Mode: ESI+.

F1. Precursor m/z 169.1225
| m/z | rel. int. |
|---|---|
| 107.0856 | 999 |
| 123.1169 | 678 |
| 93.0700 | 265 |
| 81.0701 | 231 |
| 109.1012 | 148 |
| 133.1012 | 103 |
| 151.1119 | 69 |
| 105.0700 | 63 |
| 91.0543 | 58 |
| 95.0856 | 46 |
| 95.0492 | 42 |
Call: Ion C10H17O2+, likely [M+H]+ of C10H16O2; structure open. Confidence 0.95. RT = 7.6 min.
Assigned peaks: 151.1119 = C10H15O+ (loss of H2O); 133.1012 = C10H13+ (loss of 2 H2O); 123.1169 = C9H15+ (loss of CH2O2); 109.1012 = C8H13+ (loss of C2H4O2); 107.0856 = C8H11+ (loss of C2H6O2); 105.0700 = C8H9+ (loss of C2H8O2); 95.0856 = C7H11+ (loss of C3H6O2); 95.0492 = C6H7O+ (loss of C4H10O); 93.0700 = C7H9+ (loss of C3H8O2); 91.0543 = C7H7+ (loss of C3H10O2); 81.0701 = C6H9+ (loss of C4H8O2)

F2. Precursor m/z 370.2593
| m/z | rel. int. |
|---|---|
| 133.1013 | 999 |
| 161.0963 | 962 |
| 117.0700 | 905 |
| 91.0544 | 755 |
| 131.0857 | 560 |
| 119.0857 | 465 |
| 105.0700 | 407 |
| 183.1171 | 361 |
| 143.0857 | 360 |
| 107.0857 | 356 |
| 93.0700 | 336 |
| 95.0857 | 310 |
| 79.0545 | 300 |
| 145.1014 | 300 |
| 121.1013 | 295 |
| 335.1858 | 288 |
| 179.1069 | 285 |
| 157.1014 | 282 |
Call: The ion is C20H36NO5+. Confidence 1.00. RT = 7.6 min.
Assigned peaks: 183.1171 = C14H15+; 179.1069 = C11H15O2+; 161.0963 = C11H13O+; 157.1014 = C12H13+; 145.1014 = C11H13+; 143.0857 = C11H11+; 133.1013 = C10H13+; 131.0857 = C10H11+; 121.1013 = C9H13+; 119.0857 = C9H11+; 117.0700 = C9H9+; 107.0857 = C8H11+; 105.0700 = C8H9+; 95.0857 = C7H11+; 93.0700 = C7H9+; 91.0544 = C7H7+; 79.0545 = C6H7+

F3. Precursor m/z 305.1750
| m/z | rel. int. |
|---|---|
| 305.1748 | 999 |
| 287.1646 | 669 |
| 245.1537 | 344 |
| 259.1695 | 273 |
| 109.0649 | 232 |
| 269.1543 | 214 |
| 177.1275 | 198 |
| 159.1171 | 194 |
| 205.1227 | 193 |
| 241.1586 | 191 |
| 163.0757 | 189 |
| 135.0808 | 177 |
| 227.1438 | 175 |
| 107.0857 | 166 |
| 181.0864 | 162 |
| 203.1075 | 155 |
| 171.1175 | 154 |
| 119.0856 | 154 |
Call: Level 3: related to the [M+H]+ ion of parthenolide, C=C1C(=O)OC2C1CCC(C)=CCCC1(C)OC21, with +C3H4O (+56.0262 Da). 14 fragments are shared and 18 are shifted. Formula C18H24O4, [M+H]+. The formula is firmer than the structure. RT = 7.6 min.
Assigned peaks: 305.1748 = precursor; 287.1646 = C18H23O3+ (loss of H2O); 269.1543 = C18H21O2+ (loss of 2 H2O); 259.1695 = C17H23O2+ (loss of CH2O2); 245.1537 = C16H21O2+ (loss of C2H4O2); 241.1586 = C17H21O+ (loss of CH2O2 + H2O); 227.1438 = C16H19O+ (loss of C2H6O3); 203.1075 = C13H15O2+; 177.1275 = C12H17O+; 171.1175 = C13H15+; 159.1171 = C12H15+; 135.0808 = C9H11O+; 119.0856 = C9H11+; 109.0649 = C7H9O+; 107.0857 = C8H11+

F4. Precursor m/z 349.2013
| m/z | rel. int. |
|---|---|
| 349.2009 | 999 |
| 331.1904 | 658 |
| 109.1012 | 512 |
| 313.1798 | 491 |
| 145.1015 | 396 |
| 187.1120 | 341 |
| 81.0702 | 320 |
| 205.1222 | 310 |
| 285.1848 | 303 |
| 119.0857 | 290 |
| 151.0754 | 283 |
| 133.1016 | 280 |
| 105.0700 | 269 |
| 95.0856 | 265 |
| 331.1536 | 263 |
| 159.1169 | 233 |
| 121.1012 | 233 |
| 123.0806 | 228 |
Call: The ion is C20H29O5+. Confidence 0.99. RT = 7.6 min.
Assigned peaks: 349.2009 = precursor; 331.1904 = C20H27O4+ (loss of H2O); 313.1798 = C20H25O3+ (loss of 2 H2O); 285.1848 = C19H25O2+ (loss of CH2O2 + H2O); 205.1222 = C13H17O2+; 187.1120 = C13H15O+; 159.1169 = C12H15+; 151.0754 = C9H11O2+; 145.1015 = C11H13+; 133.1016 = C10H13+; 123.0806 = C8H11O+; 121.1012 = C9H13+; 119.0857 = C9H11+; 109.1012 = C8H13+; 105.0700 = C8H9+; 95.0856 = C7H11+; 81.0702 = C6H9+

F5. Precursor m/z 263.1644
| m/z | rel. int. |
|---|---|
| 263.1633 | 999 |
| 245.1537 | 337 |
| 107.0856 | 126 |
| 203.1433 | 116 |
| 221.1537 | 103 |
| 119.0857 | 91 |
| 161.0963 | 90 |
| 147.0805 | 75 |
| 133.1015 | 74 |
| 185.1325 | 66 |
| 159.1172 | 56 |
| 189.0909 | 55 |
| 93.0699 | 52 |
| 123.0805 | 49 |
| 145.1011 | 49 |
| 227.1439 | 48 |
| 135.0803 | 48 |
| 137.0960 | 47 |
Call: The ion is C16H23O3+. Confidence 1.00. RT = 7.7 min.
Assigned peaks: 263.1633 = precursor; 245.1537 = C16H21O2+ (loss of H2O); 227.1439 = C16H19O+ (loss of 2 H2O); 221.1537 = C14H21O2+ (loss of C2H2O); 203.1433 = C14H19O+ (loss of C2H4O2); 189.0909 = C12H13O2+ (loss of C4H10O); 185.1325 = C14H17+ (loss of C2H6O3); 161.0963 = C11H13O+; 159.1172 = C12H15+; 147.0805 = C10H11O+; 145.1011 = C11H13+; 137.0960 = C9H13O+; 135.0803 = C9H11O+; 133.1015 = C10H13+; 123.0805 = C8H11O+; 119.0857 = C9H11+; 107.0856 = C8H11+; 93.0699 = C7H9+

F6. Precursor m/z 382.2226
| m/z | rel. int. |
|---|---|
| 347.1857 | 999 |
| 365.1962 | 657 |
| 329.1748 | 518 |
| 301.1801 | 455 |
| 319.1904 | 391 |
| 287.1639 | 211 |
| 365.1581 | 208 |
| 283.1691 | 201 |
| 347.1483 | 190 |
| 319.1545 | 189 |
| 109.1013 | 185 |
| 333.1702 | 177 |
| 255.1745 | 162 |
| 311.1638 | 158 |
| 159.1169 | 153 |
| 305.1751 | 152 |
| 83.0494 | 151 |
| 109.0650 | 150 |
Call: Ion C20H32NO6+, likely [M+NH4]+ of C20H28O6; structure open. Confidence 0.98. RT = 7.7 min.
Assigned peaks: 365.1962 = C20H29O6+ (loss of NH3); 347.1857 = C20H27O5+ (loss of H2O + NH3); 333.1702 = C19H25O5+ (loss of CH7NO); 329.1748 = C20H25O4+ (loss of 2 H2O + NH3); 319.1904 = C19H27O4+ (loss of CH5NO2); 319.1545 = C18H23O5+ (loss of C2H9NO); 311.1638 = C20H23O3+ (loss of H9NO3); 305.1751 = C18H25O4+ (loss of C2H7NO2); 301.1801 = C19H25O3+ (loss of CH7NO3); 287.1639 = C18H23O3+ (loss of C2H9NO3); 283.1691 = C19H23O2+ (loss of CH9NO4); 255.1745 = C18H23O+; 159.1169 = C12H15+; 109.1013 = C8H13+; 109.0650 = C7H9O+; 83.0494 = C5H7O+

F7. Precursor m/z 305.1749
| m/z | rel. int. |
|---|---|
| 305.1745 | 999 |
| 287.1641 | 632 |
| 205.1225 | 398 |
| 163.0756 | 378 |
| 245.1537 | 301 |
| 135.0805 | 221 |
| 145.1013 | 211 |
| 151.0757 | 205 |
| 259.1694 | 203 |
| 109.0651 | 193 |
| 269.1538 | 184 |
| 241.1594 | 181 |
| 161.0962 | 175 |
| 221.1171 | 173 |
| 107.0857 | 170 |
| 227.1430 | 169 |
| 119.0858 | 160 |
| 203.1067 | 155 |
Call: The ion is C18H25O4+. Confidence 1.00. RT = 7.7 min.
Assigned peaks: 305.1745 = precursor; 287.1641 = C18H23O3+ (loss of H2O); 269.1538 = C18H21O2+ (loss of 2 H2O); 259.1694 = C17H23O2+ (loss of CH2O2); 245.1537 = C16H21O2+ (loss of C2H4O2); 241.1594 = C17H21O+ (loss of CH2O2 + H2O); 227.1430 = C16H19O+ (loss of C2H6O3); 221.1171 = C13H17O3+ (loss of C5H8O); 205.1225 = C13H17O2+; 203.1067 = C13H15O2+; 163.0756 = C10H11O2+; 161.0962 = C11H13O+; 151.0757 = C9H11O2+; 145.1013 = C11H13+; 135.0805 = C9H11O+; 119.0858 = C9H11+; 109.0651 = C7H9O+; 107.0857 = C8H11+

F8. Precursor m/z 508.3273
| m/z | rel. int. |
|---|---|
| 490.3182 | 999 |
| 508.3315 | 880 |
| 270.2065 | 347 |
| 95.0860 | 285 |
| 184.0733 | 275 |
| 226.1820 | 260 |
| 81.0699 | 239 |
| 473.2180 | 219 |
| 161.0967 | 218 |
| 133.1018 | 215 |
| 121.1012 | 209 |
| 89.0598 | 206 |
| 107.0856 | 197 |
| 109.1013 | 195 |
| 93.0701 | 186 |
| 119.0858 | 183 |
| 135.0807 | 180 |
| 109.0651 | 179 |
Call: No confident match or formula. RT = 7.7 min

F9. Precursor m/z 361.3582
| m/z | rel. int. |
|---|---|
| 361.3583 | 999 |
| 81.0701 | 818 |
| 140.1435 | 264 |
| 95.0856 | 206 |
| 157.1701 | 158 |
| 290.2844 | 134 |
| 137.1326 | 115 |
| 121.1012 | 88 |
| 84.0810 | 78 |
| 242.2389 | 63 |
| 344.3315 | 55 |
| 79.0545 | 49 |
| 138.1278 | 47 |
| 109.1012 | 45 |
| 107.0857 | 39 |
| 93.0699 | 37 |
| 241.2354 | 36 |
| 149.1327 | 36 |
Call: Ion C24H45N2+, likely [M+H]+ of C24H44N2; structure open. Confidence 0.97. RT = 7.7 min.
Chance of each structure for C24H44N2 [M+H]+: 21% CC(C)=CCCC(C)=CCCC(C)=CCN(CC=C(C)C)CCCCN (in silico); 79% something else
Assigned peaks: 361.3583 = precursor; 344.3315 = C24H42N+ (loss of NH3); 290.2844 = C20H36N+ (loss of C4H9N); 157.1701 = C9H21N2+; 149.1327 = C11H17+; 140.1435 = C9H18N+; 138.1278 = C9H16N+; 137.1326 = C10H17+; 121.1012 = C9H13+; 109.1012 = C8H13+; 107.0857 = C8H11+; 95.0856 = C7H11+; 93.0699 = C7H9+; 84.0810 = C5H10N+; 81.0701 = C6H9+; 79.0545 = C6H7+

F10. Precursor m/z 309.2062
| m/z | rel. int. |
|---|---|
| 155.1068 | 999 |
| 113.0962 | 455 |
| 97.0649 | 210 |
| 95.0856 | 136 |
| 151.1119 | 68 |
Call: The ion is C18H29O4+. Likely class: Organooxygen compounds. Confidence 0.99. RT = 7.8 min.
Assigned peaks: 155.1068 = C9H15O2+; 151.1119 = C10H15O+; 113.0962 = C7H13O+; 97.0649 = C6H9O+; 95.0856 = C7H11+

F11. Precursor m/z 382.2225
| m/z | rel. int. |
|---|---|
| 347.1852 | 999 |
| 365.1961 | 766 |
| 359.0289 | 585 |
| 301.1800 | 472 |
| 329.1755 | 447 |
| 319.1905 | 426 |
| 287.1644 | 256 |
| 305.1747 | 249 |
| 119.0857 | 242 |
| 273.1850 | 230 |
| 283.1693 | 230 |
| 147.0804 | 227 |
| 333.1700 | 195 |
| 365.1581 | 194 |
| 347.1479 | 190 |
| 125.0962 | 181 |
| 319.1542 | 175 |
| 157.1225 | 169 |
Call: Ion C20H32NO6+, likely [M+NH4]+ of C20H28O6; structure open. Confidence 0.97. RT = 7.8 min.
Assigned peaks: 365.1961 = C20H29O6+ (loss of NH3); 347.1852 = C20H27O5+ (loss of H2O + NH3); 333.1700 = C19H25O5+ (loss of CH7NO); 329.1755 = C20H25O4+ (loss of 2 H2O + NH3); 319.1905 = C19H27O4+ (loss of CH5NO2); 319.1542 = C18H23O5+ (loss of C2H9NO); 305.1747 = C18H25O4+ (loss of C2H7NO2); 301.1800 = C19H25O3+ (loss of CH7NO3); 287.1644 = C18H23O3+ (loss of C2H9NO3); 283.1693 = C19H23O2+ (loss of CH9NO4); 273.1850 = C18H25O2+; 157.1225 = C9H17O2+; 147.0804 = C10H11O+; 125.0962 = C8H13O+; 119.0857 = C9H11+

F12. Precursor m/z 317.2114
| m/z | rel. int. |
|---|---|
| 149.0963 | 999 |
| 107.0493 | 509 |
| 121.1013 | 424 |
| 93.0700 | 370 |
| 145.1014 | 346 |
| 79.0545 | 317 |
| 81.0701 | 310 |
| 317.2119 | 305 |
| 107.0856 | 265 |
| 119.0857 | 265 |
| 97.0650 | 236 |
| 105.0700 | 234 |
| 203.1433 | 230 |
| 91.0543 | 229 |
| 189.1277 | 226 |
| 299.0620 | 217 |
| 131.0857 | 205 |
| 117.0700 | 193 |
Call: The ion is C20H29O3+. Confidence 1.00. RT = 7.9 min.
Assigned peaks: 317.2119 = precursor; 203.1433 = C14H19O+; 189.1277 = C13H17O+; 149.0963 = C10H13O+; 145.1014 = C11H13+; 131.0857 = C10H11+; 121.1013 = C9H13+; 119.0857 = C9H11+; 117.0700 = C9H9+; 107.0856 = C8H11+; 107.0493 = C7H7O+; 105.0700 = C8H9+; 97.0650 = C6H9O+; 93.0700 = C7H9+; 91.0543 = C7H7+; 81.0701 = C6H9+; 79.0545 = C6H7+

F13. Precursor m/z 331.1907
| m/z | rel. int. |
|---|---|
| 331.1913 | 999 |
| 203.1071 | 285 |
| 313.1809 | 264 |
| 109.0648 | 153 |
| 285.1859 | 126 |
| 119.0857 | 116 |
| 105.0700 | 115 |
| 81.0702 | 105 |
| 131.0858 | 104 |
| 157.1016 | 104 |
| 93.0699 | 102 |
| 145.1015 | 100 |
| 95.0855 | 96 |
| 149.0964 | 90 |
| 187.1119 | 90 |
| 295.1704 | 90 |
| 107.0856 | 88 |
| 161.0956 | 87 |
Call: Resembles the [M+H-H2O]+ spectrum of 7-hydroxy-1,4a-dimethyl-9-oxo-7-propan-2-yl-2,3,4,4b,5,6,10,10a-octahydrophenanthrene-1-carboxylic acid (CC(C)C1(O)C=C2C(=O)CC3C(C)(C(=O)O)CCCC3(C)C2CC1, m/z 317.2111); the precursor differs by +O -H2. 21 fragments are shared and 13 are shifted. That gives C20H27O4+. The scaffold is a hypothesis. RT = 7.9 min.
Assigned peaks: 331.1913 = precursor; 313.1809 = C20H25O3+ (loss of H2O); 285.1859 = C19H25O2+ (loss of CH2O2); 203.1071 = C13H15O2+; 187.1119 = C13H15O+; 161.0956 = C11H13O+; 157.1016 = C12H13+; 149.0964 = C10H13O+; 145.1015 = C11H13+; 131.0858 = C10H11+; 119.0857 = C9H11+; 109.0648 = C7H9O+; 107.0856 = C8H11+; 105.0700 = C8H9+; 95.0855 = C7H11+; 93.0699 = C7H9+; 81.0702 = C6H9+

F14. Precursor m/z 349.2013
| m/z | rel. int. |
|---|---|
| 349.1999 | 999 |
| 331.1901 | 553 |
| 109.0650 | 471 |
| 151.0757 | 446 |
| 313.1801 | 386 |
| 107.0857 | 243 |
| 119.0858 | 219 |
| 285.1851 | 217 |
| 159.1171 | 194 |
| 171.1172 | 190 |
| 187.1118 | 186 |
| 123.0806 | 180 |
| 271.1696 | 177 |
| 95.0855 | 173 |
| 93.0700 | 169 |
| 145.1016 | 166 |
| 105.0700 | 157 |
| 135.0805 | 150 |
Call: The ion is C20H29O5+. Confidence 1.00. RT = 7.9 min.
Assigned peaks: 349.1999 = precursor; 331.1901 = C20H27O4+ (loss of H2O); 313.1801 = C20H25O3+ (loss of 2 H2O); 285.1851 = C19H25O2+ (loss of CH2O2 + H2O); 271.1696 = C18H23O2+ (loss of C2H6O3); 187.1118 = C13H15O+; 171.1172 = C13H15+; 159.1171 = C12H15+; 151.0757 = C9H11O2+; 145.1016 = C11H13+; 135.0805 = C9H11O+; 123.0806 = C8H11O+; 119.0858 = C9H11+; 109.0650 = C7H9O+; 107.0857 = C8H11+; 105.0700 = C8H9+; 95.0855 = C7H11+; 93.0700 = C7H9+

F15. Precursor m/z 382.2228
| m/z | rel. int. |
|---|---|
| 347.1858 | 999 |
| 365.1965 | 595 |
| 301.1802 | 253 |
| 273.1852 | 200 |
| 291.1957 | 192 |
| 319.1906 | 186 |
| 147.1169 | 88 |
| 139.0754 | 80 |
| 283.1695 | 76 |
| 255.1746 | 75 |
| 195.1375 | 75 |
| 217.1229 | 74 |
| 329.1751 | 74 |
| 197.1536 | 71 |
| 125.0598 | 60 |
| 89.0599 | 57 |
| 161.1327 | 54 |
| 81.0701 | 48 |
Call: Ion C20H32NO6+, likely [M+NH4]+ of C20H28O6; structure open. Confidence 0.99. RT = 7.9 min.
Assigned peaks: 365.1965 = C20H29O6+ (loss of NH3); 347.1858 = C20H27O5+ (loss of H2O + NH3); 329.1751 = C20H25O4+ (loss of 2 H2O + NH3); 319.1906 = C19H27O4+ (loss of CH5NO2); 301.1802 = C19H25O3+ (loss of CH7NO3); 291.1957 = C18H27O3+ (loss of C2H5NO3); 283.1695 = C19H23O2+ (loss of CH9NO4); 273.1852 = C18H25O2+; 255.1746 = C18H23O+; 217.1229 = C14H17O2+; 197.1536 = C12H21O2+; 195.1375 = C12H19O2+; 161.1327 = C12H17+; 147.1169 = C11H15+; 139.0754 = C8H11O2+; 125.0598 = C7H9O2+; 89.0599 = C4H9O2+; 81.0701 = C6H9+

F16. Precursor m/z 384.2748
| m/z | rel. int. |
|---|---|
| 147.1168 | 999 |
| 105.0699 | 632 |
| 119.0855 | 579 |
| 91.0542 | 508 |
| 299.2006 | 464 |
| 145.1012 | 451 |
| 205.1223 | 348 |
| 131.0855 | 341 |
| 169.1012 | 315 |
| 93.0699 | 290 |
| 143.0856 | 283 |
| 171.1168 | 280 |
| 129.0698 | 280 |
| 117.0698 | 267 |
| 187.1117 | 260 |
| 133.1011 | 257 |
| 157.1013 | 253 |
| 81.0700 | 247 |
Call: Ion C21H38NO5+, likely [M+NH4]+ of C21H34O5; structure open. Confidence 0.99. RT = 7.9 min.
Assigned peaks: 299.2006 = C20H27O2+ (loss of CH11NO3); 205.1223 = C13H17O2+; 187.1117 = C13H15O+; 171.1168 = C13H15+; 169.1012 = C13H13+; 157.1013 = C12H13+; 147.1168 = C11H15+; 145.1012 = C11H13+; 143.0856 = C11H11+; 133.1011 = C10H13+; 131.0855 = C10H11+; 129.0698 = C10H9+; 119.0855 = C9H11+; 117.0698 = C9H9+; 105.0699 = C8H9+; 93.0699 = C7H9+; 91.0542 = C7H7+; 81.0700 = C6H9+

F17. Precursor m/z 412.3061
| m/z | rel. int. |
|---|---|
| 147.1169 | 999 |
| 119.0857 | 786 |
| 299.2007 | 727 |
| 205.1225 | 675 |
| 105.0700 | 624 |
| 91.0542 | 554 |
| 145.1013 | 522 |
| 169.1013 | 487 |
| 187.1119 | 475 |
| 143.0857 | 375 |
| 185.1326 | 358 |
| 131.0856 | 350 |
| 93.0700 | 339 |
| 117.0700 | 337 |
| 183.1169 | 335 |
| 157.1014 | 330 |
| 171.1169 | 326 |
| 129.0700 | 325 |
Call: The ion is C23H42NO5+. Confidence 0.99. RT = 8.0 min.
Assigned peaks: 299.2007 = C20H27O2+; 205.1225 = C13H17O2+; 187.1119 = C13H15O+; 185.1326 = C14H17+; 183.1169 = C14H15+; 171.1169 = C13H15+; 169.1013 = C13H13+; 157.1014 = C12H13+; 147.1169 = C11H15+; 145.1013 = C11H13+; 143.0857 = C11H11+; 131.0856 = C10H11+; 129.0700 = C10H9+; 119.0857 = C9H11+; 117.0700 = C9H9+; 105.0700 = C8H9+; 93.0700 = C7H9+; 91.0542 = C7H7+

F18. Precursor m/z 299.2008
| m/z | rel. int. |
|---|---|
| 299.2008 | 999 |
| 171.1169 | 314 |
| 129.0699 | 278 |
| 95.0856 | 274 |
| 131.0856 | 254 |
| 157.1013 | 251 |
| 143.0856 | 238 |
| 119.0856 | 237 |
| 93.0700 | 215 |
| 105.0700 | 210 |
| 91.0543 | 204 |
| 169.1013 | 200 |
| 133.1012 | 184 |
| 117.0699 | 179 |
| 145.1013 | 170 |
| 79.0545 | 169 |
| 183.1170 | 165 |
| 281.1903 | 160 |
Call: The ion is C20H27O2+. Confidence 1.00. RT = 8.0 min.
Assigned peaks: 299.2008 = precursor; 281.1903 = C20H25O+ (loss of H2O); 183.1170 = C14H15+; 171.1169 = C13H15+; 169.1013 = C13H13+; 157.1013 = C12H13+; 145.1013 = C11H13+; 143.0856 = C11H11+; 133.1012 = C10H13+; 131.0856 = C10H11+; 129.0699 = C10H9+; 119.0856 = C9H11+; 117.0699 = C9H9+; 105.0700 = C8H9+; 95.0856 = C7H11+; 93.0700 = C7H9+; 91.0543 = C7H7+; 79.0545 = C6H7+

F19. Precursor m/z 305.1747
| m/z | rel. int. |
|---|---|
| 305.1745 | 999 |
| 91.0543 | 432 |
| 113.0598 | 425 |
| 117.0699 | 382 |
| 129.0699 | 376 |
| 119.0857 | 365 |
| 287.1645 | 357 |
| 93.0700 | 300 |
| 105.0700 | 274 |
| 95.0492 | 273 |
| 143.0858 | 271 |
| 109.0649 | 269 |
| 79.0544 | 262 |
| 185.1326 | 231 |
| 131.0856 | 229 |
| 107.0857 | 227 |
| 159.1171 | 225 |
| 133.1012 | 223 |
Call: The ion is C18H25O4+. Confidence 0.99. RT = 8.0 min.
Assigned peaks: 305.1745 = precursor; 287.1645 = C18H23O3+ (loss of H2O); 185.1326 = C14H17+; 159.1171 = C12H15+; 143.0858 = C11H11+; 133.1012 = C10H13+; 131.0856 = C10H11+; 129.0699 = C10H9+; 119.0857 = C9H11+; 117.0699 = C9H9+; 113.0598 = C6H9O2+; 109.0649 = C7H9O+; 107.0857 = C8H11+; 105.0700 = C8H9+; 95.0492 = C6H7O+; 93.0700 = C7H9+; 91.0543 = C7H7+; 79.0544 = C6H7+

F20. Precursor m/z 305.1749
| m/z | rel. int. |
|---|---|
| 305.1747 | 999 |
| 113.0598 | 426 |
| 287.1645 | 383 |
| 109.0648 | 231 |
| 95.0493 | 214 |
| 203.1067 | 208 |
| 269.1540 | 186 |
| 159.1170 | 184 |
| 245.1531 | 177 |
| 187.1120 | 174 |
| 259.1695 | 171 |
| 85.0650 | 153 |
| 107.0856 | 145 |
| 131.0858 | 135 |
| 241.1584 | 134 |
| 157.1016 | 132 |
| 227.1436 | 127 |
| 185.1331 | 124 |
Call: The ion is C18H25O4+. Confidence 1.00. RT = 8.1 min.
Assigned peaks: 305.1747 = precursor; 287.1645 = C18H23O3+ (loss of H2O); 269.1540 = C18H21O2+ (loss of 2 H2O); 259.1695 = C17H23O2+ (loss of CH2O2); 245.1531 = C16H21O2+ (loss of C2H4O2); 241.1584 = C17H21O+ (loss of CH2O2 + H2O); 227.1436 = C16H19O+ (loss of C2H6O3); 203.1067 = C13H15O2+; 187.1120 = C13H15O+; 185.1331 = C14H17+; 159.1170 = C12H15+; 157.1016 = C12H13+; 131.0858 = C10H11+; 113.0598 = C6H9O2+; 109.0648 = C7H9O+; 107.0856 = C8H11+; 95.0493 = C6H7O+; 85.0650 = C5H9O+

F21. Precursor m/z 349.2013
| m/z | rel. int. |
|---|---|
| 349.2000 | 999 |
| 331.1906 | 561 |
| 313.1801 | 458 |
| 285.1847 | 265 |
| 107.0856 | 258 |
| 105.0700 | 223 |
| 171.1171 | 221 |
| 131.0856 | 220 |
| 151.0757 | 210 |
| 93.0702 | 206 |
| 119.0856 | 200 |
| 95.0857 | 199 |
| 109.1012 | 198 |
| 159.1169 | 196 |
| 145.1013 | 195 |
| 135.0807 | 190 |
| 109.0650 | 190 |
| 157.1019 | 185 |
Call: Ion C20H29O5+, likely [M+H]+ of C20H28O5; structure open. Confidence 0.87. RT = 8.1 min.
Assigned peaks: 349.2000 = precursor; 331.1906 = C20H27O4+ (loss of H2O); 313.1801 = C20H25O3+ (loss of 2 H2O); 285.1847 = C19H25O2+ (loss of CH2O2 + H2O); 171.1171 = C13H15+; 159.1169 = C12H15+; 157.1019 = C12H13+; 151.0757 = C9H11O2+; 145.1013 = C11H13+; 135.0807 = C9H11O+; 131.0856 = C10H11+; 119.0856 = C9H11+; 109.1012 = C8H13+; 109.0650 = C7H9O+; 107.0856 = C8H11+; 105.0700 = C8H9+; 95.0857 = C7H11+; 93.0702 = C7H9+

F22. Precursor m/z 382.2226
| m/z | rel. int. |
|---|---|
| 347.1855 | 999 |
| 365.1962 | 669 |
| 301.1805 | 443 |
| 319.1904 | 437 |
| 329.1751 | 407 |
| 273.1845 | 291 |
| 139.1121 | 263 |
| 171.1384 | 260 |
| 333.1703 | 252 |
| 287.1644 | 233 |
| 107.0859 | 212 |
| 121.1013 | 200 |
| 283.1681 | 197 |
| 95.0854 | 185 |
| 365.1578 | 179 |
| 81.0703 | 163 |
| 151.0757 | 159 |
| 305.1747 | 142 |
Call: Ion C20H32NO6+, likely [M+NH4]+ of C20H28O6; structure open. Confidence 0.96. RT = 8.1 min.
Assigned peaks: 365.1962 = C20H29O6+ (loss of NH3); 347.1855 = C20H27O5+ (loss of H2O + NH3); 333.1703 = C19H25O5+ (loss of CH7NO); 329.1751 = C20H25O4+ (loss of 2 H2O + NH3); 319.1904 = C19H27O4+ (loss of CH5NO2); 305.1747 = C18H25O4+ (loss of C2H7NO2); 301.1805 = C19H25O3+ (loss of CH7NO3); 287.1644 = C18H23O3+ (loss of C2H9NO3); 273.1845 = C18H25O2+; 171.1384 = C10H19O2+; 151.0757 = C9H11O2+; 139.1121 = C9H15O+; 121.1013 = C9H13+; 107.0859 = C8H11+; 95.0854 = C7H11+; 81.0703 = C6H9+

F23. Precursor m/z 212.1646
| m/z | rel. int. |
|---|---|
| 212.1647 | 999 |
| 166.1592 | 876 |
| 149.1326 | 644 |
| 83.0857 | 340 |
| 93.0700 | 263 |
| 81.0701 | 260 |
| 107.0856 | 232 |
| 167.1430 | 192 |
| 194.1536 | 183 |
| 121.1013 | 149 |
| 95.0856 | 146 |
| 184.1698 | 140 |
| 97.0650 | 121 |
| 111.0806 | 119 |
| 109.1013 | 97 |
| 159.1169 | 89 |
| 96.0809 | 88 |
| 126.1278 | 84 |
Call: The ion is C12H22NO2+. Confidence 1.00. RT = 8.1 min.
Assigned peaks: 212.1647 = precursor; 194.1536 = C12H20NO+ (loss of H2O); 184.1698 = C11H22NO+ (loss of CO); 167.1430 = C11H19O+ (loss of CH3NO); 166.1592 = C11H20N+ (loss of CH2O2); 159.1169 = C12H15+ (loss of 2 H2O + NH3); 149.1326 = C11H17+ (loss of CH5NO2); 126.1278 = C8H16N+ (loss of C4H6O2); 121.1013 = C9H13+ (loss of C3H9NO2); 111.0806 = C7H11O+; 109.1013 = C8H13+; 107.0856 = C8H11+; 97.0650 = C6H9O+; 96.0809 = C6H10N+; 95.0856 = C7H11+; 93.0700 = C7H9+; 83.0857 = C6H11+; 81.0701 = C6H9+

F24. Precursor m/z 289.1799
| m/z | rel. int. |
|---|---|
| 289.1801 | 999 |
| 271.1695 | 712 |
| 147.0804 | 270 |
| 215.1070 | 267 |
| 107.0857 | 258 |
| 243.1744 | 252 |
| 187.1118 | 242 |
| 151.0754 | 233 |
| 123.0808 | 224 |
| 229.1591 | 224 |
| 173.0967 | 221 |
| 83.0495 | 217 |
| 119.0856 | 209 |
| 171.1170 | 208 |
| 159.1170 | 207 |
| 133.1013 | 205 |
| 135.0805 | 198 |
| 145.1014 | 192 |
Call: The ion is C18H25O3+. Confidence 0.99. RT = 8.2 min.
Assigned peaks: 289.1801 = precursor; 271.1695 = C18H23O2+ (loss of H2O); 243.1744 = C17H23O+ (loss of CH2O2); 229.1591 = C16H21O+ (loss of C2H4O2); 215.1070 = C14H15O2+ (loss of C4H10O); 187.1118 = C13H15O+; 173.0967 = C12H13O+; 171.1170 = C13H15+; 159.1170 = C12H15+; 151.0754 = C9H11O2+; 147.0804 = C10H11O+; 145.1014 = C11H13+; 135.0805 = C9H11O+; 133.1013 = C10H13+; 123.0808 = C8H11O+; 119.0856 = C9H11+; 107.0857 = C8H11+; 83.0495 = C5H7O+

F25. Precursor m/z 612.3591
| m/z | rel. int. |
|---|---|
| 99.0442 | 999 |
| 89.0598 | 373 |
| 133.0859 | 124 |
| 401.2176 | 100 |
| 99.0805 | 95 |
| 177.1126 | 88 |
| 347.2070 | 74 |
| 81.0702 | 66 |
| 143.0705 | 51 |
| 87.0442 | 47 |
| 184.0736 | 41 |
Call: Ion C28H54NO13+, likely [M+NH4]+ of C28H50O13; structure open. Confidence 0.99. RT = 8.2 min.
Assigned peaks: 347.2070 = C17H31O7+; 177.1126 = C8H17O4+; 143.0705 = C7H11O3+; 133.0859 = C6H13O3+; 99.0805 = C6H11O+; 99.0442 = C5H7O2+; 89.0598 = C4H9O2+; 87.0442 = C4H7O2+; 81.0702 = C6H9+

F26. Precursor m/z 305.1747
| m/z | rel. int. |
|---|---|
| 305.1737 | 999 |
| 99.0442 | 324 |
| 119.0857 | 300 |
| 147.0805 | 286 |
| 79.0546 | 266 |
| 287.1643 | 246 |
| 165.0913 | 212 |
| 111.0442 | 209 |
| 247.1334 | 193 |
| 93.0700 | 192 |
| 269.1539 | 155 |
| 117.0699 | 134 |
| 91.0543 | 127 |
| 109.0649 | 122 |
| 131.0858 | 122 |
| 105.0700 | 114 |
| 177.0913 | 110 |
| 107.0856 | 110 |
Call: The ion is C18H25O4+. Confidence 0.99. RT = 8.2 min.
Assigned peaks: 305.1737 = precursor; 287.1643 = C18H23O3+ (loss of H2O); 269.1539 = C18H21O2+ (loss of 2 H2O); 247.1334 = C15H19O3+ (loss of C3H6O); 177.0913 = C11H13O2+; 165.0913 = C10H13O2+; 147.0805 = C10H11O+; 131.0858 = C10H11+; 119.0857 = C9H11+; 117.0699 = C9H9+; 111.0442 = C6H7O2+; 109.0649 = C7H9O+; 107.0856 = C8H11+; 105.0700 = C8H9+; 99.0442 = C5H7O2+; 93.0700 = C7H9+; 91.0543 = C7H7+; 79.0546 = C6H7+

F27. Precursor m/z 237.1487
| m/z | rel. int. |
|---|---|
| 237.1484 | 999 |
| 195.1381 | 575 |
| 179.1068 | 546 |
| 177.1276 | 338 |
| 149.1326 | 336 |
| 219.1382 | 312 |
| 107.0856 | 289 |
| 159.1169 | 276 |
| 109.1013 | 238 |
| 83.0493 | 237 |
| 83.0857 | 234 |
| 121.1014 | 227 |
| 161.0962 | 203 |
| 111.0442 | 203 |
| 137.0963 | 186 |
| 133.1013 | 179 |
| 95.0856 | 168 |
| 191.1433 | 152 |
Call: Ion C14H21O3+, likely [M+H]+ of C14H20O3; structure open. Confidence 0.78. RT = 8.2 min.
Assigned peaks: 237.1484 = precursor; 219.1382 = C14H19O2+ (loss of H2O); 195.1381 = C12H19O2+ (loss of C2H2O); 191.1433 = C13H19O+ (loss of CH2O2); 179.1068 = C11H15O2+ (loss of C3H6O); 177.1276 = C12H17O+ (loss of C2H4O2); 161.0962 = C11H13O+ (loss of C3H8O2); 159.1169 = C12H15+ (loss of C2H6O3); 149.1326 = C11H17+ (loss of C3H4O3); 137.0963 = C9H13O+; 133.1013 = C10H13+; 121.1014 = C9H13+; 111.0442 = C6H7O2+; 109.1013 = C8H13+; 107.0856 = C8H11+; 95.0856 = C7H11+; 83.0857 = C6H11+; 83.0493 = C5H7O+

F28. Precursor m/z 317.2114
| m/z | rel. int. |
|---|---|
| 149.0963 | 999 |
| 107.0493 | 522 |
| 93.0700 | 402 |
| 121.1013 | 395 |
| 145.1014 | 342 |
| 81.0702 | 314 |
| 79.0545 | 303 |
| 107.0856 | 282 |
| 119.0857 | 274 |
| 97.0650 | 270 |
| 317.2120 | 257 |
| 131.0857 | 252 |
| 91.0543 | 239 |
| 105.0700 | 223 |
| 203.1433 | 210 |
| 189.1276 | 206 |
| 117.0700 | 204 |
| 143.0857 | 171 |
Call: The ion is C20H29O3+. Confidence 1.00. RT = 8.2 min.
Assigned peaks: 317.2120 = precursor; 203.1433 = C14H19O+; 189.1276 = C13H17O+; 149.0963 = C10H13O+; 145.1014 = C11H13+; 143.0857 = C11H11+; 131.0857 = C10H11+; 121.1013 = C9H13+; 119.0857 = C9H11+; 117.0700 = C9H9+; 107.0856 = C8H11+; 107.0493 = C7H7O+; 105.0700 = C8H9+; 97.0650 = C6H9O+; 93.0700 = C7H9+; 91.0543 = C7H7+; 81.0702 = C6H9+; 79.0545 = C6H7+

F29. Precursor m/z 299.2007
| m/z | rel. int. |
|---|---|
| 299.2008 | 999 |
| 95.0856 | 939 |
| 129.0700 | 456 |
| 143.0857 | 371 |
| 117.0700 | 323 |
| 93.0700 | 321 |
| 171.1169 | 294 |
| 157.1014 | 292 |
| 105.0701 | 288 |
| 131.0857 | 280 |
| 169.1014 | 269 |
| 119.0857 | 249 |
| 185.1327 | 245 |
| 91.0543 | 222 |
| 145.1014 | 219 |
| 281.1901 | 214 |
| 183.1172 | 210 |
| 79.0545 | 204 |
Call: The ion is C20H27O2+. Confidence 1.00. RT = 8.3 min.
Assigned peaks: 299.2008 = precursor; 281.1901 = C20H25O+ (loss of H2O); 185.1327 = C14H17+; 183.1172 = C14H15+; 171.1169 = C13H15+; 169.1014 = C13H13+; 157.1014 = C12H13+; 145.1014 = C11H13+; 143.0857 = C11H11+; 131.0857 = C10H11+; 129.0700 = C10H9+; 119.0857 = C9H11+; 117.0700 = C9H9+; 105.0701 = C8H9+; 95.0856 = C7H11+; 93.0700 = C7H9+; 91.0543 = C7H7+; 79.0545 = C6H7+

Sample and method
Source given for the study: Ocean Environmental Samples
Acquired on: Q Exactive
Method: Q Exactive
Project: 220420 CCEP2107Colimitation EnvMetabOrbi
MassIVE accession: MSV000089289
